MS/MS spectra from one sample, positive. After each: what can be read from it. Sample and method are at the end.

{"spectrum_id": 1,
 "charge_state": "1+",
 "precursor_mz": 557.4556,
 "ions": [[67.0545, 14, "C5H7+"], [69.0701, 10, "C5H9+"], [81.0700, 22, "C6H9+"], [89.0597, 19], [95.0855, 22, "C7H11+"], [105.0699, 11, "C8H9+"], [109.1011, 11, "C8H13+"], [119.0855, 18, "C9H11+"], [145.1011, 10, "C11H13+"], [161.1324, 10, "C12H17+"], [175.1482, 10, "C13H19+"], [213.1848, 100, "C13H25O2+"], [214.1882, 25], [557.4561, 43, "precursor"]]}
Annotation: Tentative composition C36H61O4+. Estimated probability 0.78. Retention time: 374 s.

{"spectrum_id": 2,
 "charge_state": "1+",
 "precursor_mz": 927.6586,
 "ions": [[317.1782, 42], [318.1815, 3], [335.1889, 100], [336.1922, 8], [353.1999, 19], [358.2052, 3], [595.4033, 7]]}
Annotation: Not annotated. Retention time: 374 s.

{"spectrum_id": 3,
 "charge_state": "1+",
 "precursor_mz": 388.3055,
 "ions": [[67.0545, 32, "C5H7+"], [71.0858, 51, "C5H11+"], [81.0700, 59, "C6H9+"], [89.0597, 100], [95.0855, 61, "C7H11+"], [99.0804, 51, "C6H11O+"], [109.1012, 35, "C8H13+"], [121.1012, 27, "C9H13+"], [133.0858, 56], [147.1168, 35, "C11H15+"], [229.1433, 27, "C12H21O4+ loss of C9H21NO"], [261.2208, 31, "C18H29O+ loss of C3H13NO4"], [279.2313, 32, "C18H31O2+ loss of C3H11NO3"], [353.2689, 39, "C21H37O4+ loss of H2O + NH3"]]}
Annotation: C21H42NO5+; most likely C21H38O5 as [M+NH4]+. No structure assigned. Estimated probability 0.96. Retention time: 375 s.

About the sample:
Species: Homo sapiens
Mass spectrometer: Q Exactive
Study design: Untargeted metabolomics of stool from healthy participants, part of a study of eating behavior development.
Sample metadata: material: stool; method: C18 RP-UHPLC, Q Exactive, positive mode; extract: ethanol-water (9:1); clinical group: healthy
Dataset: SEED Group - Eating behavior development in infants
Keywords: Metabolomics
